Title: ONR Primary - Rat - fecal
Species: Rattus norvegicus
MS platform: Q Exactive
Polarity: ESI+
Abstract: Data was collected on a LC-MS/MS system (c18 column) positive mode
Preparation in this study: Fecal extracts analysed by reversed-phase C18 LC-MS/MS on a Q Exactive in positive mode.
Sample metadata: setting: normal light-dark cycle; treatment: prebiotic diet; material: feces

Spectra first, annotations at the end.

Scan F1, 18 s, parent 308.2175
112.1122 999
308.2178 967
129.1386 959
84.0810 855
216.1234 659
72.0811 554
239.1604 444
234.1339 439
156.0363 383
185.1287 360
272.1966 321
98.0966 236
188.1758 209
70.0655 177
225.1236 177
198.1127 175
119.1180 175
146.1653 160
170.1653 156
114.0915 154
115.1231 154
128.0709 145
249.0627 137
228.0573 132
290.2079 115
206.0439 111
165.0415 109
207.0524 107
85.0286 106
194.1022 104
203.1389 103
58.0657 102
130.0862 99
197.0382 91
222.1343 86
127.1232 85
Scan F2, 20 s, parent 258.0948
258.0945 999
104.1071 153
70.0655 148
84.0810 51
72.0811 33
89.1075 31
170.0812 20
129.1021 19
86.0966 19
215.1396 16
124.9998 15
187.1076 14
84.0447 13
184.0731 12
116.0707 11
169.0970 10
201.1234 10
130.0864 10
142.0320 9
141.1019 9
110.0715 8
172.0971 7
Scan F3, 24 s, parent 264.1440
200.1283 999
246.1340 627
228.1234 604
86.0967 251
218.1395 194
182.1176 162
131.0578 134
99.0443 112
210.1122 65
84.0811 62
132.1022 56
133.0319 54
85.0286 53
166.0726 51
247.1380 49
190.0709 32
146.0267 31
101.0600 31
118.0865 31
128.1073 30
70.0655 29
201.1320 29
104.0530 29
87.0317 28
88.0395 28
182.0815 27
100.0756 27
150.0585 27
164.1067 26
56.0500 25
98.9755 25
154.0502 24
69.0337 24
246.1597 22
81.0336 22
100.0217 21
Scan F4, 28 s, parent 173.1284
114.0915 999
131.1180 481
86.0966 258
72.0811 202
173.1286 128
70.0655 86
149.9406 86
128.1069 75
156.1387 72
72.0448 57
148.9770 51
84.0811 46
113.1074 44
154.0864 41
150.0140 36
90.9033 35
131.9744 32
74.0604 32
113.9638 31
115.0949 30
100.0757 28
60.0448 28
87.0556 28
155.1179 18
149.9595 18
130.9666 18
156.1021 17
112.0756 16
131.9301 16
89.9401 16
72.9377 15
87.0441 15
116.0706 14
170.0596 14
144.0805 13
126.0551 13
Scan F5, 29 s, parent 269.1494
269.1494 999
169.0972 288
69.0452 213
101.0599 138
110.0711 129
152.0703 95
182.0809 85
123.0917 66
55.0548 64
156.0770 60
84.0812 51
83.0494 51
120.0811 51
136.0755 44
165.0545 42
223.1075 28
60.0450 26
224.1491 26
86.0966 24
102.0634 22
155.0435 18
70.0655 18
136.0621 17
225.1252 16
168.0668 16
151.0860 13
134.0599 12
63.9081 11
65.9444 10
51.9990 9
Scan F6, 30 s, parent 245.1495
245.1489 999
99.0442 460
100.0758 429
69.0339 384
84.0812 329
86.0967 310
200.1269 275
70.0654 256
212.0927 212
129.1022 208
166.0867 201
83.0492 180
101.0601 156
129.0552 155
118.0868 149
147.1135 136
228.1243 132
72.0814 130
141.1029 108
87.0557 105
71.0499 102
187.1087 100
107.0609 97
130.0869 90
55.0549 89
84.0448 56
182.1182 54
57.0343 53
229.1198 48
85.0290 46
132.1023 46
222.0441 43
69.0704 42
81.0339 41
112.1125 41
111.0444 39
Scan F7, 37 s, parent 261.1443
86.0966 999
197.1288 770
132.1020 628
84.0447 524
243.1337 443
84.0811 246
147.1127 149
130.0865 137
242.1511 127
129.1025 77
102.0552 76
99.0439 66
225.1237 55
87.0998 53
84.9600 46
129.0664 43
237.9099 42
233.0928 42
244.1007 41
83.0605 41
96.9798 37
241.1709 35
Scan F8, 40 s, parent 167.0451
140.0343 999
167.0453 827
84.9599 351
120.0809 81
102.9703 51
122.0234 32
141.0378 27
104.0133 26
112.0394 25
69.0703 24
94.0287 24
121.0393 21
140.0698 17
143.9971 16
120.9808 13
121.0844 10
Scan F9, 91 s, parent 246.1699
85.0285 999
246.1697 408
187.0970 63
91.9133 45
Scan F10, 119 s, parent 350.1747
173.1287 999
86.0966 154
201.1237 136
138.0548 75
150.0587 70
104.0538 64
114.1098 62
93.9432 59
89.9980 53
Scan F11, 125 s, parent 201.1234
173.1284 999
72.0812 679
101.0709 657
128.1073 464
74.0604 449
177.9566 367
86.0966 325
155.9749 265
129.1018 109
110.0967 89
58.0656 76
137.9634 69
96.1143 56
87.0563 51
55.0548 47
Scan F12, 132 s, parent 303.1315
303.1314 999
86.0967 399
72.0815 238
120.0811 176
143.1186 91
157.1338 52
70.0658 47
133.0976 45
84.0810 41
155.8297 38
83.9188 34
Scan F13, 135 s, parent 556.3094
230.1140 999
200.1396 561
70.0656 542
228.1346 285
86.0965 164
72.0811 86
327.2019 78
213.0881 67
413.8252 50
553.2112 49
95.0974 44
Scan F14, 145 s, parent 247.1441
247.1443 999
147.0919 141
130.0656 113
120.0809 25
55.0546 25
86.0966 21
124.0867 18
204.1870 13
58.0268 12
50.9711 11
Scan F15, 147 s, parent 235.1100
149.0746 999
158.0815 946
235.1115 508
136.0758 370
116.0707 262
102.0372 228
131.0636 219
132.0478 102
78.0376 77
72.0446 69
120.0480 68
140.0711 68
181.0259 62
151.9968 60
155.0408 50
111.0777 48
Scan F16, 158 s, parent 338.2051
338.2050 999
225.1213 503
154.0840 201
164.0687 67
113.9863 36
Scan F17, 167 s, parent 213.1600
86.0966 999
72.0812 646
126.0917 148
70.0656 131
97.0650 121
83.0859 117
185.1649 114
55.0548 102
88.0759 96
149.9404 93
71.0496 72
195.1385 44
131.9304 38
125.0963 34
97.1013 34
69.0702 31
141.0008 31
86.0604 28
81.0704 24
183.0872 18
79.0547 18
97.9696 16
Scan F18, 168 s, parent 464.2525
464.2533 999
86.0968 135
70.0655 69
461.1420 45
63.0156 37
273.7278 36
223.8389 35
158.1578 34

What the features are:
F1 (308.2175): Likely formula C13H29N3O5 ([M+H]+, ion C13H30N3O5+). Likely class: Organooxygen compounds.
Peak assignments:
- 308.2178 C13H30N3O5+ precursor
- 290.2079 C13H28N3O4+ (H2O lost)
- 272.1966 C13H26N3O3+ (2 H2O lost)
- 239.1604 C9H23N2O5+ (C4H7N lost)
- 234.1339 C10H20NO5+ (C3H10N2 lost)
- 222.1343 C9H20NO5+ (C4H10N2 lost)
- 216.1234 C10H18NO4+ (C3H12N2O lost)
- 203.1389 C9H19N2O3+
- 198.1127 C10H16NO3+
- 194.1022 C7H16NO5+
- 188.1758 C9H22N3O+
- 170.1653 C9H20N3+
- 146.1653 C7H20N3+
- 130.0862 C6H12NO2+
- 129.1386 C7H17N2+
- 128.0709 C6H10NO2+
- 127.1232 C7H15N2+
- 119.1180 C5H15N2O+
- 115.1231 C6H15N2+
- 114.0915 C6H12NO+
- 112.1122 C7H14N+
- 98.0966 C6H12N+
- 85.0286 C4H5O2+
- 84.0810 C5H10N+
- 72.0811 C4H10N+
- 70.0655 C4H8N+
- 58.0657 C3H8N+
F2 (258.0948): Ion formula C9H17NNaO6+; adduct and structure open. Another ion of the same compound would help confirm this.
Peak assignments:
- 258.0945 C9H17NNaO6+ precursor
- 172.0971 C8H14NO3+ (CH3NaO3 lost)
- 170.0812 C8H12NO3+ (CH5NaO3 lost)
- 130.0864 C6H12NO2+
- 116.0707 C5H10NO2+
- 104.1071 C5H14NO+
- 86.0966 C5H12N+
- 84.0810 C5H10N+
- 84.0447 C4H6NO+
- 72.0811 C4H10N+
- 70.0655 C4H8N+
F3 (264.1440): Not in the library, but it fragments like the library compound (CC(C)(C)C(N)C(=O)OCC(=O)C(O)C(O)C(O)CO) offset by -30.0106 = -CH2O. Likely C11H21NO6, observed as [M+H]+. The scaffold is a hypothesis.
Peak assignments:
- 246.1340 C11H20NO5+ (H2O lost)
- 228.1234 C11H18NO4+ (2 H2O lost)
- 218.1395 C10H20NO4+ (CH2O2 lost)
- 210.1122 C11H16NO3+ (3 H2O lost)
- 200.1283 C10H18NO3+ (CH2O2 + H2O lost)
- 182.1176 C10H16NO2+ (CH6O4 lost)
- 164.1067 C10H14NO+
- 132.1022 C6H14NO2+
- 128.1073 C7H14NO+
- 86.0967 C5H12N+
- 85.0286 C4H5O2+
- 84.0811 C5H10N+
F4 (173.1284): Ion formula C8H17N2O2+; adduct and structure open. Likely class: Carboxylic acids and derivatives. May be an in-source fragment.
Peak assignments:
- 173.1286 C8H17N2O2+ precursor
- 131.1180 C6H15N2O+ (C2H2O lost)
- 128.1069 C7H14NO+ (CH3NO lost)
- 114.0915 C6H12NO+ (C2H5NO lost)
- 113.1074 C6H13N2+ (C2H4O2 lost)
- 86.0966 C5H12N+ (C3H5NO2 lost)
- 84.0811 C5H10N+ (C3H7NO2 lost)
- 72.0811 C4H10N+
- 72.0448 C3H6NO+
- 70.0655 C4H8N+
F5 (269.1494): Ion formula C13H21N2O4+; adduct and structure open. Another ion of the same compound would help confirm this.
Peak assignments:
- 269.1494 C13H21N2O4+ precursor
- 223.1075 C11H15N2O3+ (C2H6O lost)
- 182.0809 C9H12NO3+ (C4H9NO lost)
- 169.0972 C8H13N2O2+
- 165.0545 C9H9O3+
- 152.0703 C8H10NO2+
- 151.0860 C8H11N2O+
- 136.0755 C8H10NO+
- 134.0599 C8H8NO+
- 123.0917 C7H11N2+
- 120.0811 C8H10N+
- 101.0599 C5H9O2+
- 86.0966 C5H12N+
- 84.0812 C5H10N+
- 83.0494 C5H7O+
- 70.0655 C4H8N+
- 69.0452 C3H5N2+
- 60.0450 C2H6NO+
- 55.0548 C4H7+
F6 (245.1495): Likely formula C11H20N2O4 ([M+H]+, ion C11H21N2O4+). Likely class: Carboxylic acids and derivatives.
Peak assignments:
- 245.1489 C11H21N2O4+ precursor
- 187.1087 C8H15N2O3+ (C3H6O lost)
- 182.1182 C10H16NO2+ (CH5NO2 lost)
- 166.0867 C9H12NO2+ (C2H9NO2 lost)
- 147.1135 C6H15N2O2+ (C5H6O2 lost)
- 141.1029 C7H13N2O+
- 132.1023 C6H14NO2+
- 130.0869 C6H12NO2+
- 129.1022 C6H13N2O+
- 129.0552 C6H9O3+
- 118.0868 C5H12NO2+
- 112.1125 C7H14N+
- 111.0444 C6H7O2+
- 107.0609 C6H7N2+
- 101.0601 C5H9O2+
- 100.0758 C5H10NO+
- 99.0442 C5H7O2+
- 87.0557 C3H7N2O+
- 86.0967 C5H12N+
- 85.0290 C4H5O2+
- 84.0812 C5H10N+
- 84.0448 C4H6NO+
- 83.0492 C5H7O+
- 81.0339 C5H5O+
- 72.0814 C4H10N+
- 71.0499 C4H7O+
- 70.0654 C4H8N+
- 69.0704 C5H9+
- 69.0339 C4H5O+
- 57.0343 C3H5O+
- 55.0549 C4H7+
F7 (261.1443): Likely formula C11H20N2O5 ([M+H]+, ion C11H21N2O5+). Likely class: Carboxylic acids and derivatives.
Structure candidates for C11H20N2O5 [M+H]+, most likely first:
- Glu-Leu, CC(C)CC(NC(=O)C(N)CCC(=O)O)C(=O)O 0.19
- glutamylisoleucine, CCC(C)C(NC(=O)C(N)CCC(=O)O)C(=O)O 0.10
- other 0.71
Peak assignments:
- 243.1337 C11H19N2O4+ (H2O lost)
- 225.1237 C11H17N2O3+ (2 H2O lost)
- 197.1288 C10H17N2O2+ (CH2O2 + H2O lost)
- 147.1127 C6H15N2O2+
- 132.1020 C6H14NO2+
- 130.0865 C6H12NO2+
- 129.1025 C6H13N2O+
- 129.0664 C5H9N2O2+
- 102.0552 C4H8NO2+
- 99.0439 C5H7O2+
- 86.0966 C5H12N+
- 84.0811 C5H10N+
- 84.0447 C4H6NO+
- 83.0605 C4H7N2+
F8 (167.0451): Likely formula C7H6N2O3 ([M+H]+, ion C7H7N2O3+). Likely class: Pyridines and derivatives.
Structure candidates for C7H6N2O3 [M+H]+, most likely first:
- 6-carbamoylpyridine-2-carboxylic acid, NC(=O)c1cccc(C(=O)O)n1 0.12
- 2-carbamoylpyridine-4-carboxylic acid, NC(=O)c1cc(C(=O)O)ccn1 0.08
- other 0.80
Peak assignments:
- 167.0453 C7H7N2O3+ precursor
- 140.0343 C6H6NO3+ (HCN lost)
F9 (246.1699): Ion formula C12H24NO4+; adduct and structure open.
Peak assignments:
- 246.1697 C12H24NO4+ precursor
- 187.0970 C9H15O4+ (C3H9N lost)
- 85.0285 C4H5O2+
F10 (350.1747): Likely formula C14H27N3O5S ([M+H]+, ion C14H28N3O5S+). Likely class: Carboxylic acids and derivatives.
Structure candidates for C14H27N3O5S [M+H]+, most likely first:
- Ser-Ile-Met, CCC(C)C(NC(=O)C(N)CO)C(=O)NC(CCSC)C(=O)O 0.11
- Ser-Leu-Met, CSCCC(NC(=O)C(CC(C)C)NC(=O)C(N)CO)C(=O)O 0.06
- other 0.83
Peak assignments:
- 201.1237 C9H17N2O3+
- 173.1287 C8H17N2O2+
- 150.0587 C5H12NO2S+
- 138.0548 C7H8NO2+
- 104.0538 C4H10NS+
- 86.0966 C5H12N+
F11 (201.1234): Ion formula C9H17N2O3+; adduct and structure open. Likely class: Carboxylic acids and derivatives.
Structure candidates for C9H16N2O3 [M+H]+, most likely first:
- 3-[(1R)-1-hydroxyethyl]-6-propan-2-ylpiperazine-2,5-dione, CC(C)C1NC(=O)C(C(C)O)NC1=O 0.26
- other 0.74
Peak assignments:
- 173.1284 C8H17N2O2+ (CO lost)
- 129.1018 C6H13N2O+ (C3H4O2 lost)
- 128.1073 C7H14NO+ (C2H3NO2 lost)
- 110.0967 C7H12N+ (C2H5NO3 lost)
- 101.0709 C4H9N2O+
- 87.0563 C3H7N2O+
- 86.0966 C5H12N+
- 74.0604 C3H8NO+
- 72.0812 C4H10N+
- 58.0656 C3H8N+
- 55.0548 C4H7+
F12 (303.1315): Tyrosyl-Valine, CC(C)C(NC(=O)C(N)Cc1ccc(O)cc1)C(=O)O or a close isomer (C14H20N2O4, [M+Na]+). Likely class: Carboxylic acids and derivatives. Another ion of the same compound would help confirm this.
Peak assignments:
- 303.1314 C14H20N2NaO4+ precursor
- 157.1338 C8H17N2O+
- 143.1186 C7H15N2O+
- 133.0976 C5H13N2O2+
- 120.0811 C8H10N+
- 86.0967 C5H12N+
- 84.0810 C5H10N+
- 72.0815 C4H10N+
- 70.0658 C4H8N+
F13 (556.3094): Likely formula C24H41N7O8 ([M+H]+, ion C24H42N7O8+).
Structure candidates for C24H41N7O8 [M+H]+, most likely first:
- CCC(C)C(NC(=O)C(N)CC(N)=O)C(=O)NC(C(=O)N1CCCC1C(=O)NC(CC(N)=O)C(=O)O)C(C)C (in silico) 0.12
- CC(C)CC(NC(=O)C(N)CC(N)=O)C(=O)NC(C(=O)N1CCCC1C(=O)NC(CC(N)=O)C(=O)O)C(C)C (in silico) 0.03
- other 0.85
Peak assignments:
- 230.1140 C9H16N3O4+
- 228.1346 C10H18N3O3+
- 200.1396 C9H18N3O2+
- 86.0965 C5H12N+
- 72.0811 C4H10N+
- 70.0656 C4H8N+
F14 (247.1441): Ion formula C14H19N2O2+; adduct and structure open.
Peak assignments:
- 247.1443 C14H19N2O2+ precursor
- 147.0919 C9H11N2+
- 130.0656 C9H8N+
- 120.0809 C8H10N+
- 86.0966 C5H12N+
- 55.0546 C4H7+
F15 (235.1100): Likely formula C9H18N2O3S ([M+H]+, ion C9H19N2O3S+). Likely class: Carboxylic acids and derivatives.
Peak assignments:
- 235.1115 C9H19N2O3S+ precursor
- 158.0815 C7H12NO3+ (C2H7NS lost)
- 149.0746 C5H13N2OS+ (C4H6O2 lost)
- 140.0711 C7H10NO2+ (C2H9NOS lost)
- 136.0758 C8H10NO+ (CH9NO2S lost)
- 132.0478 C5H10NOS+
- 131.0636 C5H11N2S+
- 120.0480 C4H10NOS+
- 116.0707 C5H10NO2+
- 102.0372 C4H8NS+
- 78.0376 C2H8NS+
- 72.0446 C3H6NO+
F16 (338.2051): Likely formula C15H29N3O4 ([M+Na]+, ion C15H29N3NaO4+).
Peak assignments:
- 338.2050 C15H29N3NaO4+ precursor
- 225.1213 C9H18N2NaO3+
- 164.0687 C7H11NNaO2+
- 154.0840 C6H13NNaO2+
F17 (213.1600): Ion formula C11H21N2O2+; adduct and structure open.
Peak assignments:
- 185.1649 C10H21N2O+ (CO lost)
- 126.0917 C7H12NO+ (C4H9NO lost)
- 97.0650 C6H9O+
- 88.0759 C4H10NO+
- 86.0966 C5H12N+
- 83.0859 C6H11+
- 72.0812 C4H10N+
- 71.0496 C4H7O+
- 70.0656 C4H8N+
- 55.0548 C4H7+
F18 (464.2525): Likely formula C25H35N3O4 ([M+Na]+, ion C25H35N3NaO4+). Another ion of the same compound would help confirm this.
Peak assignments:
- 464.2533 C25H35N3NaO4+ precursor
- 86.0968 C5H12N+
- 70.0655 C4H8N+
